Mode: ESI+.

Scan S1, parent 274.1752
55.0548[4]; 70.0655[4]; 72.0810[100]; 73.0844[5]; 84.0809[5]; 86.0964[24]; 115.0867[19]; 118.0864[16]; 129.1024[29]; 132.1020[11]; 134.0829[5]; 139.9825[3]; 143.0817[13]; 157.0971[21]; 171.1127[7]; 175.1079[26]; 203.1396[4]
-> C12H24N3O4+; most likely C12H23N3O4 as [M+H]+. No structure assigned. RT 68 s.
Assigned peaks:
  72.0810 C4H10N+
  84.0809 C5H10N+
  86.0964 C5H12N+
  115.0867 C5H11N2O+
  118.0864 C5H12NO2+
  129.1024 C6H13N2O+
  132.1020 C6H14NO2+
  143.0817 C6H11N2O2+
  157.0971 C7H13N2O2+
  171.1127 C8H15N2O2+
  175.1079 C7H15N2O3+ loss of C5H9NO
  203.1396 C9H19N2O3+ loss of C3H5NO
Chance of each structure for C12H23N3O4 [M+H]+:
  Val-Gly-Val, CC(C)C(N)C(=O)NCC(=O)NC(C(=O)O)C(C)C 0.39
  Gly-Val-Val, CC(C)C(NC(=O)C(NC(=O)CN)C(C)C)C(=O)O 0.04
  other 0.57

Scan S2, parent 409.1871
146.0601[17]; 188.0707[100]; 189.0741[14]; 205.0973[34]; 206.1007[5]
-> Composition C22H25N4O4+; not identified further. Likely class: Indoles and derivatives. RT 68 s.
Assigned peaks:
  146.0601 C9H8NO+
  188.0707 C11H10NO2+
  205.0973 C11H13N2O2+
Chance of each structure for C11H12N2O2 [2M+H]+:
  Tryptophan, NC(Cc1c[nH]c2ccccc12)C(=O)O 0.30
  other 0.70

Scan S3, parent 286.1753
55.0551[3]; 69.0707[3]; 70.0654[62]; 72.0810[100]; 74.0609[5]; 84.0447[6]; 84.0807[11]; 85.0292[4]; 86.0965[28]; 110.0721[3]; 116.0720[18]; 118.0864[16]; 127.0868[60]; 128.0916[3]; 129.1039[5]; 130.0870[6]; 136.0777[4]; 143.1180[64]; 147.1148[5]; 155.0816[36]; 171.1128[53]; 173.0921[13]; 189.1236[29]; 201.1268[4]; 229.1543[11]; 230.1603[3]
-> C13H24N3O4+; most likely C13H23N3O4 as [M+H]+. No structure assigned. Likely class: Carboxylic acids and derivatives. RT 71 s.
Assigned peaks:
  70.0654 C4H8N+
  72.0810 C4H10N+
  74.0609 C3H8NO+
  84.0447 C4H6NO+
  84.0807 C5H10N+
  85.0292 C4H5O2+
  86.0965 C5H12N+
  118.0864 C5H12NO2+
  127.0868 C6H11N2O+
  130.0870 C6H12NO2+
  143.1180 C7H15N2O+
  155.0816 C7H11N2O2+
  171.1128 C8H15N2O2+
  173.0921 C7H13N2O3+
  189.1236 C8H17N2O3+ loss of C5H7NO
  229.1543 C11H21N2O3+ loss of C2H3NO

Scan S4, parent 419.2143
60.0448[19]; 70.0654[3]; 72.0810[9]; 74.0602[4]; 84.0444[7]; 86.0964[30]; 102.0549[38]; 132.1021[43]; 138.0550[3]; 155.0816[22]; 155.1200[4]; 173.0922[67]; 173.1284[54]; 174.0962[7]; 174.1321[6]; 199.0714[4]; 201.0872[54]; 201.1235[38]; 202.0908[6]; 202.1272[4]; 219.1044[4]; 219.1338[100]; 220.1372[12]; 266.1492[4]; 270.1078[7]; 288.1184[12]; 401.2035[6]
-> C17H31N4O8+; most likely C17H30N4O8 as [M+H]+. No structure assigned. Likely class: Polypeptides. RT 71 s.
Assigned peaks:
  60.0448 C2H6NO+
  72.0810 C4H10N+
  84.0444 C4H6NO+
  86.0964 C5H12N+
  102.0549 C4H8NO2+
  132.1021 C6H14NO2+
  155.0816 C7H11N2O2+
  173.0922 C7H13N2O3+
  173.1284 C8H17N2O2+
  201.0872 C8H13N2O4+
  201.1235 C9H17N2O3+
  219.1338 C9H19N2O4+
  270.1078 C11H16N3O5+
  288.1184 C11H18N3O6+
  401.2035 C17H29N4O7+ loss of H2O
Chance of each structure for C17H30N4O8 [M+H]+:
  CC(C)CC(NC(=O)C(CO)NC(=O)C(CCC(=O)O)NC(=O)C(C)N)C(=O)O (in silico) 0.13
  CCC(C)C(NC(=O)C(CO)NC(=O)C(CCC(=O)O)NC(=O)C(C)N)C(=O)O (in silico) 0.04
  other 0.83

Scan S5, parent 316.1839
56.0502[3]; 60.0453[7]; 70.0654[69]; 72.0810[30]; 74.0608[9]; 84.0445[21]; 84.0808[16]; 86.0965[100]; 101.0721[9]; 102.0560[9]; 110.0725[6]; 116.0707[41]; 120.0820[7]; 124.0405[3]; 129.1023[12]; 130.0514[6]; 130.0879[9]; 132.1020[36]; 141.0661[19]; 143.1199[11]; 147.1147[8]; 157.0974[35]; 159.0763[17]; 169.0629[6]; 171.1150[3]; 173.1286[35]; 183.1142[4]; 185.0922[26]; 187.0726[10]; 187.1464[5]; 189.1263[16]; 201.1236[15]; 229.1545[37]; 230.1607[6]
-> C14H26N3O5+; most likely C14H25N3O5 as [M+H]+. No structure assigned. RT 72 s.
Assigned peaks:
  60.0453 C2H6NO+
  70.0654 C4H8N+
  72.0810 C4H10N+
  74.0608 C3H8NO+
  84.0445 C4H6NO+
  84.0808 C5H10N+
  86.0965 C5H12N+
  101.0721 C4H9N2O+
  102.0560 C4H8NO2+
  116.0707 C5H10NO2+
  120.0820 C8H10N+
  129.1023 C6H13N2O+
  132.1020 C6H14NO2+
  141.0661 C6H9N2O2+
  157.0974 C7H13N2O2+
  159.0763 C6H11N2O3+
  173.1286 C8H17N2O2+
  185.0922 C8H13N2O3+
  187.0726 C7H11N2O4+
  201.1236 C9H17N2O3+
  229.1545 C11H21N2O3+ loss of C3H5NO2

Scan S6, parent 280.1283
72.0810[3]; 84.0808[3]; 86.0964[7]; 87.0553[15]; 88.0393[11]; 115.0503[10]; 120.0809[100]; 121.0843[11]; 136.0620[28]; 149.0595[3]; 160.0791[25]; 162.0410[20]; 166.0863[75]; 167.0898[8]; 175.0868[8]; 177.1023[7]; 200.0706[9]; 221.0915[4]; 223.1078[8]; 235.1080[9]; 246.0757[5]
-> C13H18N3O4+; most likely C13H17N3O4 as [M+H]+. No structure assigned. Likely class: Carboxylic acids and derivatives. RT 72 s.
Assigned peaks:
  86.0964 C5H12N+
  87.0553 C3H7N2O+
  88.0393 C3H6NO2+
  115.0503 C4H7N2O2+
  120.0809 C8H10N+
  166.0863 C9H12NO2+
  175.0868 C10H11N2O+
  177.1023 C10H13N2O+
  200.0706 C12H10NO2+ loss of CH8N2O2
  221.0915 C11H13N2O3+ loss of C2H5NO
  223.1078 C11H15N2O3+ loss of C2H3NO
  235.1080 C12H15N2O3+ loss of CH3NO
Chance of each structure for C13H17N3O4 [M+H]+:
  Gly-Gly-Phe, NCC(=O)NCC(=O)NC(Cc1ccccc1)C(=O)O 0.24
  other 0.76

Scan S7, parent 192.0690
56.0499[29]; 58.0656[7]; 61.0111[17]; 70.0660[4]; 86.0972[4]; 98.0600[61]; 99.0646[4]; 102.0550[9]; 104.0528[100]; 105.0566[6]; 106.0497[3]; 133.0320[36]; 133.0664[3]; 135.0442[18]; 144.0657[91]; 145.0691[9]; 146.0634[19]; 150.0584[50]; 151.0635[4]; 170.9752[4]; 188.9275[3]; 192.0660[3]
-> [M+H]+ of N-acetyl-dl-methionine (C7H13NO3S); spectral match. CSCCC(NC(C)=O)C(=O)O Ambiguous: CCCC(=O)NC(CS)C(=O)O fits too. (Organic acids and derivatives / Carboxylic acids and derivatives). RT 73 s.
Assigned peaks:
  56.0499 C3H6N+
  61.0111 C2H5S+
  98.0600 C5H8NO+ loss of C2H6O2S
  102.0550 C4H8NO2+ loss of C3H6OS
  104.0528 C4H10NS+ loss of C3H4O3
  133.0320 C5H9O2S+ loss of C2H5NO
  144.0657 C6H10NO3+ loss of CH4S
  146.0634 C6H12NOS+ loss of CH2O2
  150.0584 C5H12NO2S+ loss of C2H2O

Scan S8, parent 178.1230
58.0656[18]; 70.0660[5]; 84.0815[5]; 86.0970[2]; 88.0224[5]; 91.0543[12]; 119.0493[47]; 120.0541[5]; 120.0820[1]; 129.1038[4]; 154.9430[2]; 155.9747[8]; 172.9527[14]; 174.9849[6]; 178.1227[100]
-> Composition C11H16NO+; not identified further. Likely class: Benzene and substituted derivatives. RT 73 s.
Assigned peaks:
  58.0656 C3H8N+
  70.0660 C4H8N+
  84.0815 C5H10N+ loss of C6H6O
  91.0543 C7H7+ loss of C4H9NO
  119.0493 C8H7O+ loss of C3H9N
  178.1227 C11H16NO+ precursor
Chance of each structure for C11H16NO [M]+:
  (2-formylphenyl)methyl-trimethylazanium, C[N+](C)(C)Cc1ccccc1C=O 0.28
  (3-formylphenyl)methyl-trimethylazanium, C[N+](C)(C)Cc1cccc(C=O)c1 0.22
  trimethyl(phenacyl)azanium, C[N+](C)(C)CC(=O)c1ccccc1 0.10
  other 0.40

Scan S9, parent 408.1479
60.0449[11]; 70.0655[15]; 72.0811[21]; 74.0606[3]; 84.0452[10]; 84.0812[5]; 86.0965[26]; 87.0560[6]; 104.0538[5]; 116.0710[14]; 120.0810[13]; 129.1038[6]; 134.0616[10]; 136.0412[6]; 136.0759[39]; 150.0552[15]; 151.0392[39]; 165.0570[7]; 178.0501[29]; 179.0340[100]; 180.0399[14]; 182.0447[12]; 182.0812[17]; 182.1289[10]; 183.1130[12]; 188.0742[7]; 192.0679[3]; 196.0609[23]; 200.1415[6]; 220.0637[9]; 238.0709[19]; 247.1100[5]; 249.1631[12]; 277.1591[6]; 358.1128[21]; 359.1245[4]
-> C16H26NO11+; most likely C16H25NO11 as [M+H]+. No structure assigned. Likely class: Organooxygen compounds. RT 76 s.
Assigned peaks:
  60.0449 C2H6NO+
  70.0655 C4H8N+
  72.0811 C4H10N+
  84.0452 C4H6NO+
  84.0812 C5H10N+
  86.0965 C5H12N+
  116.0710 C5H10NO2+
  120.0810 C8H10N+
  136.0759 C8H10NO+
  150.0552 C8H8NO2+
  151.0392 C8H7O3+
  178.0501 C9H8NO3+
  179.0340 C9H7O4+
  182.0447 C8H8NO4+
  182.0812 C9H12NO3+
  196.0609 C9H10NO4+
  358.1128 C15H20NO9+ loss of CH6O2
Chance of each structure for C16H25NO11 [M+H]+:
  COC1(C(=O)O)CC(O)C(NC(C)=O)C(C(OC(C)=O)C(O)COC(C)=O)O1 (in silico) 0.06
  COC1(C(=O)O)CC(OC(C)=O)C(NC(C)=O)C(C(O)C(O)COC(C)=O)O1 0.03
  COC(COC(C)=O)C(OC(C)=O)C1OC(O)(C(=O)O)CC(O)C1NC(C)=O (in silico) 0.03
  other 0.88

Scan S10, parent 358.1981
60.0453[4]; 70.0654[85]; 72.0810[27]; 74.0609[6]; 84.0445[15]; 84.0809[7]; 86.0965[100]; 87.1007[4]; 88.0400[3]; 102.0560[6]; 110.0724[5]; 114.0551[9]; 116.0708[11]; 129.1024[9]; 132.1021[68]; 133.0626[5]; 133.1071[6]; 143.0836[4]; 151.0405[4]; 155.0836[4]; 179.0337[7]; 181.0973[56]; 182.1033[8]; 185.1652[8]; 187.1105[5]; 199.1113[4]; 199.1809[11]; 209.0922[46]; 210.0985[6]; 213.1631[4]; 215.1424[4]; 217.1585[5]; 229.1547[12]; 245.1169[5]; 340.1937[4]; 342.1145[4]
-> C16H28N3O6+; most likely C16H27N3O6 as [M+H]+. No structure assigned. Likely class: Carboxylic acids and derivatives. RT 76 s.
Assigned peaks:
  70.0654 C4H8N+
  72.0810 C4H10N+
  74.0609 C3H8NO+
  84.0445 C4H6NO+
  84.0809 C5H10N+
  86.0965 C5H12N+
  102.0560 C4H8NO2+
  114.0551 C5H8NO2+
  116.0708 C5H10NO2+
  129.1024 C6H13N2O+
  132.1021 C6H14NO2+
  179.0337 C9H7O4+
  181.0973 C9H13N2O2+
  185.1652 C10H21N2O+
  199.1809 C11H23N2O+
  209.0922 C10H13N2O3+
  215.1424 C15H19O+
  217.1585 C15H21O+
  229.1547 C11H21N2O3+
  245.1169 C15H17O3+
Chance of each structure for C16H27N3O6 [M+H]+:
  Pro-Glu-Ile, CCC(C)C(NC(=O)C(CCC(=O)O)NC(=O)C1CCCN1)C(=O)O 0.12
  Glu-Ile-Pro, CCC(C)C(NC(=O)C(N)CCC(=O)O)C(=O)N1CCCC1C(=O)O 0.03
  other 0.85

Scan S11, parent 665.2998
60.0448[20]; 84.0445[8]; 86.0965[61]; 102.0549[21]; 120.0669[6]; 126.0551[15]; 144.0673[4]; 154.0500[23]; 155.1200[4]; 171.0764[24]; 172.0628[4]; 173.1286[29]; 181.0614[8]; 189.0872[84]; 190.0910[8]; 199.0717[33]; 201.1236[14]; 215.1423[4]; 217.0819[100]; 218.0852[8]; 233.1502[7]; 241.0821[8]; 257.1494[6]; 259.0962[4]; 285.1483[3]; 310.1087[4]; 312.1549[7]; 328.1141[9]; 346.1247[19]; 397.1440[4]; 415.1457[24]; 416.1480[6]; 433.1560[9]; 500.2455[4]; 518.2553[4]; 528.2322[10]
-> C26H45N6O14+; most likely C26H44N6O14 as [M+H]+. No structure assigned. Likely class: Polypeptides. RT 76 s.
Assigned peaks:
  60.0448 C2H6NO+
  84.0445 C4H6NO+
  86.0965 C5H12N+
  102.0549 C4H8NO2+
  126.0551 C6H8NO2+
  154.0500 C7H8NO3+
  171.0764 C7H11N2O3+
  173.1286 C8H17N2O2+
  181.0614 C8H9N2O3+
  201.1236 C9H17N2O3+
  215.1423 C15H19O+
  312.1549 C14H22N3O5+
  500.2455 C19H38N3O12+
  518.2553 C19H40N3O13+

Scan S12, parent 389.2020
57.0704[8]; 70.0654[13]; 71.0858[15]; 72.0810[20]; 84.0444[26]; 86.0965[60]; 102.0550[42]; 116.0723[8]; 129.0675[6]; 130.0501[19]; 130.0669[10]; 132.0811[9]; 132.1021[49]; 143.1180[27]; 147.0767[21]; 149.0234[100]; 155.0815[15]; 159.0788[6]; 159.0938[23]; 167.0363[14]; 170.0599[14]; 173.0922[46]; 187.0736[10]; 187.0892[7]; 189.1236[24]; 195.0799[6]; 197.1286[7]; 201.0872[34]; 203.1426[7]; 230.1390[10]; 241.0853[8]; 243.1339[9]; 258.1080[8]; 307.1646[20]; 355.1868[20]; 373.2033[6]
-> C16H29N4O7+; most likely C16H28N4O7 as [M+H]+. No structure assigned. RT 79 s.
Assigned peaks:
  57.0704 C4H9+
  70.0654 C4H8N+
  71.0858 C5H11+
  72.0810 C4H10N+
  84.0444 C4H6NO+
  86.0965 C5H12N+
  102.0550 C4H8NO2+
  130.0501 C5H8NO3+
  132.0811 C9H10N+
  132.1021 C6H14NO2+
  143.1180 C7H15N2O+
  147.0767 C5H11N2O3+
  149.0234 C8H5O3+
  155.0815 C7H11N2O2+
  170.0599 C11H8NO+
  173.0922 C7H13N2O3+
  189.1236 C8H17N2O3+
  195.0799 C14H11O+
  197.1286 C10H17N2O2+
  201.0872 C8H13N2O4+
  203.1426 C14H19O+
  230.1390 C11H20NO4+
  243.1339 C11H19N2O4+
  258.1080 C10H16N3O5+

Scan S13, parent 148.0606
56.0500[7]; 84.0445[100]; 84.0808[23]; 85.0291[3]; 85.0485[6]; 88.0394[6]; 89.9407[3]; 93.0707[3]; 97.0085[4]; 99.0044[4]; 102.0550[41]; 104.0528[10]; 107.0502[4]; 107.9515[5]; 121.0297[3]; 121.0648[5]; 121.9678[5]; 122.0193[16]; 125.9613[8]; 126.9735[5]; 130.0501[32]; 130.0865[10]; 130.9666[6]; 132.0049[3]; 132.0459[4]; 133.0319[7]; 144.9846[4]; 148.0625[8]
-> C5H9NO4, seen as [M+H]+; assigned to glutamic acid, NC(CCC(=O)O)C(=O)O. Likely class: Carboxylic acids and derivatives. RT 79 s.
Assigned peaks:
  56.0500 C3H6N+ loss of C2H4O4
  84.0445 C4H6NO+ loss of CH2O2 + H2O
  88.0394 C3H6NO2+ loss of C2H4O2
  102.0550 C4H8NO2+ loss of CH2O2
  130.0501 C5H8NO3+ loss of H2O
Chance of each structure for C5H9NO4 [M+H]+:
  glutamic acid, NC(CCC(=O)O)C(=O)O 0.95
  other 0.05

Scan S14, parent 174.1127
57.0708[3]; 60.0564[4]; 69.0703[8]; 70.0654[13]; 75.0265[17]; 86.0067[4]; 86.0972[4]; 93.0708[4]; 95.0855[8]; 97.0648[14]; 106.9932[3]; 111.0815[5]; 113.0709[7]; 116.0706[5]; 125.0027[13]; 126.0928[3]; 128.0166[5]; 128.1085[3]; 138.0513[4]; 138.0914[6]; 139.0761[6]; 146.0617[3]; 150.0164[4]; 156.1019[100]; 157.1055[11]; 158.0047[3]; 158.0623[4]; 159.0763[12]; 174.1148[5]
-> Composition C8H16NO3+; not identified further. Possibly formed in the source. RT 80 s.
Assigned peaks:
  69.0703 C5H9+
  70.0654 C4H8N+
  95.0855 C7H11+ loss of CH5NO3
  97.0648 C6H9O+ loss of C2H7NO2
  111.0815 C7H11O+ loss of CH5NO2
  116.0706 C5H10NO2+ loss of C3H6O
  138.0914 C8H12NO+ loss of 2 H2O
  139.0761 C8H11O2+ loss of H2O + NH3
  156.1019 C8H14NO2+ loss of H2O

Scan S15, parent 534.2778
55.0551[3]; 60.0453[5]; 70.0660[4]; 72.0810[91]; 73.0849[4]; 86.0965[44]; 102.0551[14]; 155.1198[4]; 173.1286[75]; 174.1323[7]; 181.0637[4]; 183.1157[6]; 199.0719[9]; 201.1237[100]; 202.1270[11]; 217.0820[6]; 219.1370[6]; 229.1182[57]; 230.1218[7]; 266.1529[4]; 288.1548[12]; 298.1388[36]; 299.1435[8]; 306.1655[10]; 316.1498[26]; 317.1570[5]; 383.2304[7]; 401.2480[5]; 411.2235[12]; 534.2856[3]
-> C22H40N5O10+; most likely C22H39N5O10 as [M+H]+. No structure assigned. RT 81 s.
Assigned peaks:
  60.0453 C2H6NO+
  72.0810 C4H10N+
  86.0965 C5H12N+
  102.0551 C4H8NO2+
  173.1286 C8H17N2O2+
  183.1157 C14H15+
  199.0719 C8H11N2O4+
  201.1237 C9H17N2O3+
  217.0820 C8H13N2O5+
  229.1182 C10H17N2O4+
  288.1548 C12H22N3O5+
  298.1388 C13H20N3O5+
  306.1655 C12H24N3O6+
  316.1498 C13H22N3O6+
  317.1570 C10H25N2O9+
  401.2480 C16H37N2O9+
Chance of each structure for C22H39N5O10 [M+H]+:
  CC(C)CC(NC(=O)C(CO)NC(=O)C(CCC(=O)O)NC(=O)C(N)C(C)C)C(=O)NC(CO)C(=O)O (in silico) 0.06
  CCC(C)C(NC(=O)C(CO)NC(=O)C(CCC(=O)O)NC(=O)C(N)C(C)C)C(=O)NC(CO)C(=O)O (in silico) 0.04
  other 0.90

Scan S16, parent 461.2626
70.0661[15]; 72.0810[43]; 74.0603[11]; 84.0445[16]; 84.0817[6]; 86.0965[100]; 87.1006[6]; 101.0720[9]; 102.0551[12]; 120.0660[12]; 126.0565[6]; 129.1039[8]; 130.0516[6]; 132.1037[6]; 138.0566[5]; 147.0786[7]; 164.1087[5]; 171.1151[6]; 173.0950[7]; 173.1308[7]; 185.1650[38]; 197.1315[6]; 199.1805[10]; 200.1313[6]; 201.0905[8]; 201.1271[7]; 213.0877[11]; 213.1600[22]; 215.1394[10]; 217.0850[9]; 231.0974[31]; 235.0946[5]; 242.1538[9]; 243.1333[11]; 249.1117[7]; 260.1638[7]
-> C20H37N4O8+; most likely C20H36N4O8 as [M+H]+. No structure assigned. RT 83 s.
Assigned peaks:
  70.0661 C4H8N+
  72.0810 C4H10N+
  74.0603 C3H8NO+
  84.0445 C4H6NO+
  84.0817 C5H10N+
  86.0965 C5H12N+
  101.0720 C4H9N2O+
  102.0551 C4H8NO2+
  120.0660 C4H10NO3+
  185.1650 C10H21N2O+
  197.1315 C15H17+
  199.1805 C11H23N2O+
  201.0905 C13H13O2+
  201.1271 C14H17O+
  213.0877 C9H13N2O4+
  213.1600 C11H21N2O2+
  215.1394 C10H19N2O3+
  231.0974 C9H15N2O5+
  242.1538 C16H20NO+
  243.1333 C11H19N2O4+
  249.1117 C14H17O4+

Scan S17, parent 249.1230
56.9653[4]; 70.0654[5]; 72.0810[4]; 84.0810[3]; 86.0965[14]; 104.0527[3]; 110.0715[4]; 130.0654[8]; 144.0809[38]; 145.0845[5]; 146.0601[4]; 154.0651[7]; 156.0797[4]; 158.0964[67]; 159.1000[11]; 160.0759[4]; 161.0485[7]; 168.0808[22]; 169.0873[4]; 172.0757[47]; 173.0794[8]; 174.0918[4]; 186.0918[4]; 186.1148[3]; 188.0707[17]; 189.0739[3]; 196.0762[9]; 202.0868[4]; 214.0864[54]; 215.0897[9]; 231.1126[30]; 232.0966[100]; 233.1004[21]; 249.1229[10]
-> Composition C13H17N2O3+; not identified further. RT 85 s.
Assigned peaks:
  70.0654 C4H8N+
  72.0810 C4H10N+
  86.0965 C5H12N+
  130.0654 C9H8N+
  144.0809 C10H10N+
  154.0651 C11H8N+ loss of C2H9NO3
  158.0964 C11H12N+ loss of C2H5NO3
  160.0759 C10H10NO+ loss of C3H7NO2
  168.0808 C12H10N+ loss of CH7NO3
  172.0757 C11H10NO+ loss of C2H7NO2
  174.0918 C11H12NO+ loss of C2H5NO2
  186.0918 C12H12NO+ loss of CH5NO2
  188.0707 C11H10NO2+ loss of C2H7NO
  196.0762 C13H10NO+ loss of 2 H2O + NH3
  202.0868 C12H12NO2+ loss of CH5NO
  214.0864 C13H12NO2+ loss of H2O + NH3
  231.1126 C13H15N2O2+ loss of H2O
  232.0966 C13H14NO3+ loss of NH3
  249.1229 C13H17N2O3+ precursor
Chance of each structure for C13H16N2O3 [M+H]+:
  2-amino-3-[2-(2-hydroxyethyl)-1H-indol-3-yl]propanoic acid, NC(Cc1c(CCO)[nH]c2ccccc12)C(=O)O 0.20
  other 0.80

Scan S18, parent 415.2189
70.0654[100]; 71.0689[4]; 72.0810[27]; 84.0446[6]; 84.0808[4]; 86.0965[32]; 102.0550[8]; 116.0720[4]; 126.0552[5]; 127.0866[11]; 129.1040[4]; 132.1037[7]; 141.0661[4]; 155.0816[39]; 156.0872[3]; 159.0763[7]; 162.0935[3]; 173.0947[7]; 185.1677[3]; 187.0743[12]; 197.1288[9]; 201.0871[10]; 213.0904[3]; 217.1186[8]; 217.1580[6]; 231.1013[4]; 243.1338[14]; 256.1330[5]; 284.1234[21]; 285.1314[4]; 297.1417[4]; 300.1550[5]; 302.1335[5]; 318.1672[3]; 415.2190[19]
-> C18H31N4O7+; most likely C18H30N4O7 as [M+H]+. No structure assigned. Likely class: Polypeptides. RT 87 s.
Assigned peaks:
  70.0654 C4H8N+
  72.0810 C4H10N+
  84.0446 C4H6NO+
  86.0965 C5H12N+
  102.0550 C4H8NO2+
  126.0552 C6H8NO2+
  127.0866 C6H11N2O+
  155.0816 C7H11N2O2+
  159.0763 C6H11N2O3+
  197.1288 C10H17N2O2+
  201.0871 C8H13N2O4+
  217.1186 C9H17N2O4+
  217.1580 C15H21O+
  243.1338 C11H19N2O4+
  256.1330 C16H18NO2+
  284.1234 C12H18N3O5+
  297.1417 C9H21N4O7+
  300.1550 C13H22N3O5+
  302.1335 C12H20N3O6+
  415.2190 C18H31N4O7+ precursor
Chance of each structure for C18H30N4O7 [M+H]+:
  CCC(C)C(NC(=O)C(CCC(=O)O)NC(=O)CNC(=O)C1CCCN1)C(=O)O (in silico) 0.10
  CC(C)CC(NC(=O)C(CCC(=O)O)NC(=O)CNC(=O)C1CCCN1)C(=O)O (in silico) 0.09
  other 0.81

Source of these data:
Organism: Mus musculus
Mass spectrometer: Q-Exactive
Preparation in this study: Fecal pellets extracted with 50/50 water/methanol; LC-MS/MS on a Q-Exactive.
Run details: time: collection 2; setting: In chamber; treatment: intermittent hypoxia (IHH); material: feces; genotype: LDLR knockout; extract: 50/50 water/methanol; medium: high-fat diet; cage: 10; latitude and longitude as deposited: 32.84 N, 117.26 W; dose: 4 weeks
Title: Mouse Fecal Metabolites
